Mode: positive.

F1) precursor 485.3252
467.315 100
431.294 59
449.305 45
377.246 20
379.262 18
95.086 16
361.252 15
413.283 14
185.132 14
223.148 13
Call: Composition C30H45O5+; not identified further. Retention time: 361 s.
Peaks:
- 467.315 C30H43O4+ (loss of H2O)
- 449.305 C30H41O3+ (loss of 2 H2O)
- 431.294 C30H39O2+ (loss of 3 H2O)
- 413.283 C30H37O+ (loss of H8O4)
- 379.262 C26H35O2+
- 223.148 C17H19+
- 185.132 C14H17+
- 95.086 C7H11+

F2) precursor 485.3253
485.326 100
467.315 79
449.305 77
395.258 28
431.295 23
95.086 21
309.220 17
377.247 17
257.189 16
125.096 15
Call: Composition C30H45O5+; not identified further. Retention time: 354 s.
Peaks:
- 485.326 C30H45O5+ (precursor)
- 467.315 C30H43O4+ (loss of H2O)
- 449.305 C30H41O3+ (loss of 2 H2O)
- 431.295 C30H39O2+ (loss of 3 H2O)
- 395.258 C26H35O3+ (loss of C4H10O2)
- 309.220 C22H29O+
- 257.189 C18H25O+
- 95.086 C7H11+

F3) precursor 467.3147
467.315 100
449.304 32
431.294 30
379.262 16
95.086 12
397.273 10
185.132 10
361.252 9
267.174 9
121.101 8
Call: Composition C30H43O4+; not identified further. Retention time: 361 s.
Peaks:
- 467.315 C30H43O4+ (precursor)
- 449.304 C30H41O3+ (loss of H2O)
- 431.294 C30H39O2+ (loss of 2 H2O)
- 397.273 C26H37O3+ (loss of C4H6O)
- 379.262 C26H35O2+ (loss of C4H8O2)
- 361.252 C26H33O+
- 267.174 C19H23O+
- 185.132 C14H17+
- 95.086 C7H11+

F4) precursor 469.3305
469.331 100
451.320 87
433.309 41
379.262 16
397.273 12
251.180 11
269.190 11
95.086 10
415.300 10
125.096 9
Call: Composition C30H45O4+; not identified further. Likely class: Steroids and steroid derivatives. Retention time: 366 s.
Peaks:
- 469.331 C30H45O4+ (precursor)
- 451.320 C30H43O3+ (loss of H2O)
- 433.309 C30H41O2+ (loss of 2 H2O)
- 415.300 C30H39O+ (loss of 3 H2O)
- 397.273 C26H37O3+ (loss of C4H8O)
- 379.262 C26H35O2+ (loss of C4H10O2)
- 269.190 C19H25O+
- 251.180 C19H23+
- 95.086 C7H11+

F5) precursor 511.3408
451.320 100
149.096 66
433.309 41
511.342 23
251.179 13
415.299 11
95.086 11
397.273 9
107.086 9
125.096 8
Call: Composition C32H47O5+; not identified further. This ion alone may not settle the call. Retention time: 366 s.
Peaks:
- 511.342 C32H47O5+ (precursor)
- 451.320 C30H43O3+ (loss of C2H4O2)
- 433.309 C30H41O2+ (loss of C2H6O3)
- 415.299 C30H39O+ (loss of C2H8O4)
- 397.273 C26H37O3+
- 251.179 C19H23+
- 149.096 C10H13O+
- 107.086 C8H11+
- 95.086 C7H11+

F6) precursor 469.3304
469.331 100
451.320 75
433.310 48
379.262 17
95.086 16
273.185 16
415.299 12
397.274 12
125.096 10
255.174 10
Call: Composition C30H45O4+; not identified further. Retention time: 357 s.
Peaks:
- 469.331 C30H45O4+ (precursor)
- 451.320 C30H43O3+ (loss of H2O)
- 433.310 C30H41O2+ (loss of 2 H2O)
- 415.299 C30H39O+ (loss of 3 H2O)
- 397.274 C26H37O3+ (loss of C4H8O)
- 379.262 C26H35O2+ (loss of C4H10O2)
- 273.185 C18H25O2+
- 255.174 C18H23O+
- 95.086 C7H11+

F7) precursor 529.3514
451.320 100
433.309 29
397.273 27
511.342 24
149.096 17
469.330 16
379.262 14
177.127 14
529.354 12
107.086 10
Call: Composition C32H49O6+; not identified further. Retention time: 366 s.
Peaks:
- 529.354 C32H49O6+ (precursor)
- 511.342 C32H47O5+ (loss of H2O)
- 469.330 C30H45O4+ (loss of C2H4O2)
- 451.320 C30H43O3+ (loss of C2H6O3)
- 433.309 C30H41O2+ (loss of C2H8O4)
- 397.273 C26H37O3+
- 379.262 C26H35O2+
- 177.127 C12H17O+
- 149.096 C10H13O+
- 107.086 C8H11+

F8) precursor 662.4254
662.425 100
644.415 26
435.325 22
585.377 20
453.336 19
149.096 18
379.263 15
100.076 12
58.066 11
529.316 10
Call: Composition C37H60NO9+; not identified further. Retention time: 359 s.
Peaks:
- 662.425 C37H60NO9+ (precursor)
- 644.415 C37H58NO8+ (loss of H2O)
- 585.377 C35H53O7+ (loss of C2H7NO2)
- 529.316 C31H45O7+
- 453.336 C30H45O3+
- 435.325 C30H43O2+
- 379.263 C26H35O2+
- 149.096 C10H13O+
- 100.076 C5H10NO+
- 58.066 C3H8N+

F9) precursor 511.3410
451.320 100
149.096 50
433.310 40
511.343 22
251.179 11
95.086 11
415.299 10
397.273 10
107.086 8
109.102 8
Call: Composition C32H47O5+; not identified further. This ion alone may not settle the call. Retention time: 367 s.
Peaks:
- 511.343 C32H47O5+ (precursor)
- 451.320 C30H43O3+ (loss of C2H4O2)
- 433.310 C30H41O2+ (loss of C2H6O3)
- 415.299 C30H39O+ (loss of C2H8O4)
- 397.273 C26H37O3+
- 251.179 C19H23+
- 149.096 C10H13O+
- 109.102 C8H13+
- 107.086 C8H11+
- 95.086 C7H11+

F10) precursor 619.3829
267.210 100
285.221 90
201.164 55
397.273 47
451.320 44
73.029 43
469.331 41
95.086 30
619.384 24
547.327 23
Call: Composition C35H55O9+; not identified further. Retention time: 355 s.
Peaks:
- 619.384 C35H55O9+ (precursor)
- 547.327 C31H47O8+ (loss of C4H8O)
- 469.331 C30H45O4+
- 451.320 C30H43O3+
- 397.273 C26H37O3+
- 285.221 C20H29O+
- 267.210 C20H27+
- 201.164 C15H21+
- 95.086 C7H11+
- 73.029 C3H5O2+

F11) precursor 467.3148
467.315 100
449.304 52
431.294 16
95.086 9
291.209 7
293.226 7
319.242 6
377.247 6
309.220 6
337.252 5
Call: Composition C30H43O4+; not identified further. Retention time: 363 s.
Peaks:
- 467.315 C30H43O4+ (precursor)
- 449.304 C30H41O3+ (loss of H2O)
- 431.294 C30H39O2+ (loss of 2 H2O)
- 377.247 C26H33O2+ (loss of C4H10O2)
- 337.252 C24H33O+
- 319.242 C24H31+
- 309.220 C22H29O+
- 293.226 C22H29+
- 95.086 C7H11+

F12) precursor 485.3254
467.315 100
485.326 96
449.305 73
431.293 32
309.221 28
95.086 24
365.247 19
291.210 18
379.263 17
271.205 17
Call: Composition C30H45O5+; not identified further. Retention time: 363 s.
Peaks:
- 485.326 C30H45O5+ (precursor)
- 467.315 C30H43O4+ (loss of H2O)
- 449.305 C30H41O3+ (loss of 2 H2O)
- 431.293 C30H39O2+ (loss of 3 H2O)
- 379.263 C26H35O2+
- 365.247 C25H33O2+
- 309.221 C22H29O+
- 291.210 C22H27+
- 271.205 C19H27O+
- 95.086 C7H11+

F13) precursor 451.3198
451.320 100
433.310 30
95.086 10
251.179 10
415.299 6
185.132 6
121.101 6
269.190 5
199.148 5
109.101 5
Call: Composition C30H43O3+; not identified further. Retention time: 357 s.
Peaks:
- 451.320 C30H43O3+ (precursor)
- 433.310 C30H41O2+ (loss of H2O)
- 415.299 C30H39O+ (loss of 2 H2O)
- 269.190 C19H25O+
- 251.179 C19H23+
- 199.148 C15H19+
- 185.132 C14H17+
- 109.101 C8H13+
- 95.086 C7H11+

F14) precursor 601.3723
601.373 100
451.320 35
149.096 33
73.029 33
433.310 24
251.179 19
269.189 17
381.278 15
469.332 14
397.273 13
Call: Composition C35H53O8+; not identified further. Retention time: 356 s.
Peaks:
- 601.373 C35H53O8+ (precursor)
- 469.332 C30H45O4+
- 451.320 C30H43O3+
- 433.310 C30H41O2+
- 397.273 C26H37O3+
- 381.278 C26H37O2+
- 269.189 C19H25O+
- 251.179 C19H23+
- 149.096 C10H13O+
- 73.029 C3H5O2+

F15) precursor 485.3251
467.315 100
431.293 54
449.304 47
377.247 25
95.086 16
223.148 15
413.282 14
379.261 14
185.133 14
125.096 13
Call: Composition C30H45O5+; not identified further. Retention time: 362 s.
Peaks:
- 467.315 C30H43O4+ (loss of H2O)
- 449.304 C30H41O3+ (loss of 2 H2O)
- 431.293 C30H39O2+ (loss of 3 H2O)
- 413.282 C30H37O+ (loss of H8O4)
- 223.148 C17H19+
- 185.133 C14H17+
- 95.086 C7H11+

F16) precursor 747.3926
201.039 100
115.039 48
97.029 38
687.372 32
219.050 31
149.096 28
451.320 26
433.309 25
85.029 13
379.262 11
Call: Ion C40H59O13+, likely [M+H]+ of C40H58O13; structure open. Likely class: Steroids and steroid derivatives. Retention time: 362 s.
Peaks:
- 687.372 C38H55O11+ (loss of C2H4O2)
- 451.320 C30H43O3+
- 433.309 C30H41O2+
- 379.262 C26H35O2+
- 219.050 C8H11O7+
- 201.039 C8H9O6+
- 149.096 C10H13O+
- 115.039 C5H7O3+
- 97.029 C5H5O2+
- 85.029 C4H5O2+

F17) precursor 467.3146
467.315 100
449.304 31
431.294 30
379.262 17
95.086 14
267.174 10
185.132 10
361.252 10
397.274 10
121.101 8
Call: Composition C30H43O4+; not identified further. Retention time: 361 s.
Peaks:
- 467.315 C30H43O4+ (precursor)
- 449.304 C30H41O3+ (loss of H2O)
- 431.294 C30H39O2+ (loss of 2 H2O)
- 397.274 C26H37O3+ (loss of C4H6O)
- 379.262 C26H35O2+ (loss of C4H8O2)
- 361.252 C26H33O+
- 267.174 C19H23O+
- 185.132 C14H17+
- 95.086 C7H11+

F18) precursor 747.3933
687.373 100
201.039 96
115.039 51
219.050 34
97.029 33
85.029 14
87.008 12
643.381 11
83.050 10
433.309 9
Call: Ion C40H59O13+, likely [M+H]+ of C40H58O13; structure open. Likely class: Steroids and steroid derivatives. Retention time: 358 s.
Peaks:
- 687.373 C38H55O11+ (loss of C2H4O2)
- 643.381 C37H55O9+
- 433.309 C30H41O2+
- 219.050 C8H11O7+
- 201.039 C8H9O6+
- 115.039 C5H7O3+
- 97.029 C5H5O2+
- 87.008 C3H3O3+
- 85.029 C4H5O2+
- 83.050 C5H7O+

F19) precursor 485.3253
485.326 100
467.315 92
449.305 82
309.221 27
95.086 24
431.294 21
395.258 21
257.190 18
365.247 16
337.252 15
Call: Composition C30H45O5+; not identified further. Retention time: 353 s.
Peaks:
- 485.326 C30H45O5+ (precursor)
- 467.315 C30H43O4+ (loss of H2O)
- 449.305 C30H41O3+ (loss of 2 H2O)
- 431.294 C30H39O2+ (loss of 3 H2O)
- 395.258 C26H35O3+ (loss of C4H10O2)
- 365.247 C25H33O2+
- 337.252 C24H33O+
- 309.221 C22H29O+
- 257.190 C18H25O+
- 95.086 C7H11+

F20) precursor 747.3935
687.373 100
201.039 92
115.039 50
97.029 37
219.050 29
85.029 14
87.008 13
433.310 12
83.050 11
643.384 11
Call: Ion C40H59O13+, likely [M+H]+ of C40H58O13; structure open. Likely class: Steroids and steroid derivatives. Retention time: 357 s.
Peaks:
- 687.373 C38H55O11+ (loss of C2H4O2)
- 643.384 C37H55O9+
- 433.310 C30H41O2+
- 219.050 C8H11O7+
- 201.039 C8H9O6+
- 115.039 C5H7O3+
- 97.029 C5H5O2+
- 87.008 C3H3O3+
- 85.029 C4H5O2+
- 83.050 C5H7O+

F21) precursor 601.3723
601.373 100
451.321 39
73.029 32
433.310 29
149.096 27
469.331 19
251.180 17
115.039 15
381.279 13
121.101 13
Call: Composition C35H53O8+; not identified further. Retention time: 357 s.
Peaks:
- 601.373 C35H53O8+ (precursor)
- 469.331 C30H45O4+
- 451.321 C30H43O3+
- 433.310 C30H41O2+
- 381.279 C26H37O2+
- 251.180 C19H23+
- 149.096 C10H13O+
- 115.039 C5H7O3+
- 73.029 C3H5O2+

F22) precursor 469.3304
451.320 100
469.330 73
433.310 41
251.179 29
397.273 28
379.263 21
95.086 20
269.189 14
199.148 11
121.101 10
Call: Composition C30H45O4+; not identified further. Likely class: Steroids and steroid derivatives. Retention time: 356 s.
Peaks:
- 469.330 C30H45O4+ (precursor)
- 451.320 C30H43O3+ (loss of H2O)
- 433.310 C30H41O2+ (loss of 2 H2O)
- 397.273 C26H37O3+ (loss of C4H8O)
- 379.263 C26H35O2+ (loss of C4H10O2)
- 269.189 C19H25O+
- 251.179 C19H23+
- 199.148 C15H19+
- 95.086 C7H11+

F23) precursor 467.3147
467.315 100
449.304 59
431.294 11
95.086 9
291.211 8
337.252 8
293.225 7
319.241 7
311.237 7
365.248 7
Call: Composition C30H43O4+; not identified further. Retention time: 364 s.
Peaks:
- 467.315 C30H43O4+ (precursor)
- 449.304 C30H41O3+ (loss of H2O)
- 431.294 C30H39O2+ (loss of 2 H2O)
- 365.248 C25H33O2+
- 337.252 C24H33O+
- 319.241 C24H31+
- 311.237 C22H31O+
- 293.225 C22H29+
- 291.211 C22H27+
- 95.086 C7H11+

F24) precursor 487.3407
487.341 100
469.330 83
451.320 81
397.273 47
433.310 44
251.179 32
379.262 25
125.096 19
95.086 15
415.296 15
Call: Composition C30H47O5+; not identified further. Retention time: 366 s.
Peaks:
- 487.341 C30H47O5+ (precursor)
- 469.330 C30H45O4+ (loss of H2O)
- 451.320 C30H43O3+ (loss of 2 H2O)
- 433.310 C30H41O2+ (loss of 3 H2O)
- 397.273 C26H37O3+ (loss of C4H10O2)
- 251.179 C19H23+
- 95.086 C7H11+

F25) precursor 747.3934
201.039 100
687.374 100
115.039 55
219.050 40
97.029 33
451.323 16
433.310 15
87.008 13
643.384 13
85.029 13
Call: Ion C40H59O13+, likely [M+H]+ of C40H58O13; structure open. Likely class: Steroids and steroid derivatives. Retention time: 359 s.
Peaks:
- 687.374 C38H55O11+ (loss of C2H4O2)
- 643.384 C37H55O9+
- 451.323 C30H43O3+
- 433.310 C30H41O2+
- 219.050 C8H11O7+
- 201.039 C8H9O6+
- 115.039 C5H7O3+
- 97.029 C5H5O2+
- 87.008 C3H3O3+
- 85.029 C4H5O2+

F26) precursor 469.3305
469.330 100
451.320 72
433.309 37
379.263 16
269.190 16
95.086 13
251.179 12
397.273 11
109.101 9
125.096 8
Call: Composition C30H45O4+; not identified further. Retention time: 360 s.
Peaks:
- 469.330 C30H45O4+ (precursor)
- 451.320 C30H43O3+ (loss of H2O)
- 433.309 C30H41O2+ (loss of 2 H2O)
- 397.273 C26H37O3+ (loss of C4H8O)
- 379.263 C26H35O2+ (loss of C4H10O2)
- 269.190 C19H25O+
- 251.179 C19H23+
- 109.101 C8H13+
- 95.086 C7H11+

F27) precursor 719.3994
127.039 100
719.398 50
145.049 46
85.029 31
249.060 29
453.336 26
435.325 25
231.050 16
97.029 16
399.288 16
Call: Composition C39H59O12+; not identified further. Retention time: 359 s.
Peaks:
- 719.398 C39H59O12+ (precursor)
- 453.336 C30H45O3+
- 435.325 C30H43O2+
- 399.288 C26H39O3+
- 249.060 C9H13O8+
- 231.050 C9H11O7+
- 145.049 C6H9O4+
- 127.039 C6H7O3+
- 97.029 C5H5O2+
- 85.029 C4H5O2+

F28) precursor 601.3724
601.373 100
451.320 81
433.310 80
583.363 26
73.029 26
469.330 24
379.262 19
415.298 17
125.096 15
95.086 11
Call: Composition C35H53O8+; not identified further. Retention time: 354 s.
Peaks:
- 601.373 C35H53O8+ (precursor)
- 583.363 C35H51O7+ (loss of H2O)
- 469.330 C30H45O4+
- 451.320 C30H43O3+
- 433.310 C30H41O2+
- 379.262 C26H35O2+
- 95.086 C7H11+
- 73.029 C3H5O2+

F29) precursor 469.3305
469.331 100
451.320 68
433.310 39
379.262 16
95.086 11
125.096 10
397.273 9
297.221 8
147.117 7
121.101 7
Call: Composition C30H45O4+; not identified further. Retention time: 358 s.
Peaks:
- 469.331 C30H45O4+ (precursor)
- 451.320 C30H43O3+ (loss of H2O)
- 433.310 C30H41O2+ (loss of 2 H2O)
- 397.273 C26H37O3+ (loss of C4H8O)
- 379.262 C26H35O2+ (loss of C4H10O2)
- 297.221 C21H29O+
- 147.117 C11H15+
- 95.086 C7H11+

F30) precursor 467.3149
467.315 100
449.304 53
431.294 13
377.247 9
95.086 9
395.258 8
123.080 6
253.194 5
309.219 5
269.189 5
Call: Composition C30H43O4+; not identified further. Retention time: 355 s.
Peaks:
- 467.315 C30H43O4+ (precursor)
- 449.304 C30H41O3+ (loss of H2O)
- 431.294 C30H39O2+ (loss of 2 H2O)
- 395.258 C26H35O3+ (loss of C4H8O)
- 377.247 C26H33O2+ (loss of C4H10O2)
- 269.189 C19H25O+
- 253.194 C19H25+
- 123.080 C8H11O+
- 95.086 C7H11+

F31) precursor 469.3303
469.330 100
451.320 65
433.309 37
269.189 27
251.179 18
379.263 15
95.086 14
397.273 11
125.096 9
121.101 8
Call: Composition C30H45O4+; not identified further. Retention time: 360 s.
Peaks:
- 469.330 C30H45O4+ (precursor)
- 451.320 C30H43O3+ (loss of H2O)
- 433.309 C30H41O2+ (loss of 2 H2O)
- 397.273 C26H37O3+ (loss of C4H8O)
- 379.263 C26H35O2+ (loss of C4H10O2)
- 269.189 C19H25O+
- 251.179 C19H23+
- 95.086 C7H11+

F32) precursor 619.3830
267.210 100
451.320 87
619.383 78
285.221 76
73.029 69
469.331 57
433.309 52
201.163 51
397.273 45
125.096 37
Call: Composition C35H55O9+; not identified further. Retention time: 354 s.
Peaks:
- 619.383 C35H55O9+ (precursor)
- 469.331 C30H45O4+
- 451.320 C30H43O3+
- 397.273 C26H37O3+
- 285.221 C20H29O+
- 267.210 C20H27+
- 201.163 C15H21+
- 73.029 C3H5O2+

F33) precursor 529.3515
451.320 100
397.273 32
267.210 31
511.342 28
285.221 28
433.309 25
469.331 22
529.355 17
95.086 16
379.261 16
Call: Composition C32H49O6+; not identified further. Retention time: 367 s.
Peaks:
- 529.355 C32H49O6+ (precursor)
- 511.342 C32H47O5+ (loss of H2O)
- 469.331 C30H45O4+ (loss of C2H4O2)
- 451.320 C30H43O3+ (loss of C2H6O3)
- 433.309 C30H41O2+ (loss of C2H8O4)
- 397.273 C26H37O3+
- 285.221 C20H29O+
- 267.210 C20H27+
- 95.086 C7H11+

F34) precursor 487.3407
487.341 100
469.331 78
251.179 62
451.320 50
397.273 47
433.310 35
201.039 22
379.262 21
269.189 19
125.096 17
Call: Composition C30H47O5+; not identified further. Retention time: 365 s.
Peaks:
- 487.341 C30H47O5+ (precursor)
- 469.331 C30H45O4+ (loss of H2O)
- 451.320 C30H43O3+ (loss of 2 H2O)
- 433.310 C30H41O2+ (loss of 3 H2O)
- 397.273 C26H37O3+ (loss of C4H10O2)
- 269.189 C19H25O+
- 251.179 C19H23+

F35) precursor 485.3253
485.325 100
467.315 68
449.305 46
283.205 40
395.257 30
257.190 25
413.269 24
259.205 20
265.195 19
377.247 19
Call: Composition C30H45O5+; not identified further. Retention time: 368 s.
Peaks:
- 485.325 C30H45O5+ (precursor)
- 467.315 C30H43O4+ (loss of H2O)
- 449.305 C30H41O3+ (loss of 2 H2O)
- 413.269 C26H37O4+ (loss of C4H8O)
- 395.257 C26H35O3+ (loss of C4H10O2)
- 283.205 C20H27O+
- 265.195 C20H25+
- 259.205 C18H27O+
- 257.190 C18H25O+

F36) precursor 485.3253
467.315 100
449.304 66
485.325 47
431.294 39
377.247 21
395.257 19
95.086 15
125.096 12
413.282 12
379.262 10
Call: Composition C30H45O5+; not identified further. Retention time: 358 s.
Peaks:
- 485.325 C30H45O5+ (precursor)
- 467.315 C30H43O4+ (loss of H2O)
- 449.304 C30H41O3+ (loss of 2 H2O)
- 431.294 C30H39O2+ (loss of 3 H2O)
- 395.257 C26H35O3+ (loss of C4H10O2)
- 379.262 C26H35O2+
- 95.086 C7H11+

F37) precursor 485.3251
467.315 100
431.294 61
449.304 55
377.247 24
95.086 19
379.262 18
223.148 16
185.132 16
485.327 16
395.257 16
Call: Composition C30H45O5+; not identified further. Retention time: 360 s.
Peaks:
- 485.327 C30H45O5+ (precursor)
- 467.315 C30H43O4+ (loss of H2O)
- 449.304 C30H41O3+ (loss of 2 H2O)
- 431.294 C30H39O2+ (loss of 3 H2O)
- 395.257 C26H35O3+ (loss of C4H10O2)
- 379.262 C26H35O2+
- 223.148 C17H19+
- 185.132 C14H17+
- 95.086 C7H11+

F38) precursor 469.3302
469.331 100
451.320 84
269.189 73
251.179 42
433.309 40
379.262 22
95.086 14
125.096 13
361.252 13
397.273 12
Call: Composition C30H45O4+; not identified further. Retention time: 365 s.
Peaks:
- 469.331 C30H45O4+ (precursor)
- 451.320 C30H43O3+ (loss of H2O)
- 433.309 C30H41O2+ (loss of 2 H2O)
- 397.273 C26H37O3+ (loss of C4H8O)
- 379.262 C26H35O2+ (loss of C4H10O2)
- 269.189 C19H25O+
- 251.179 C19H23+
- 95.086 C7H11+

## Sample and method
Species: Actaea racemosa
Instrument: Orbitrap Fusion
Study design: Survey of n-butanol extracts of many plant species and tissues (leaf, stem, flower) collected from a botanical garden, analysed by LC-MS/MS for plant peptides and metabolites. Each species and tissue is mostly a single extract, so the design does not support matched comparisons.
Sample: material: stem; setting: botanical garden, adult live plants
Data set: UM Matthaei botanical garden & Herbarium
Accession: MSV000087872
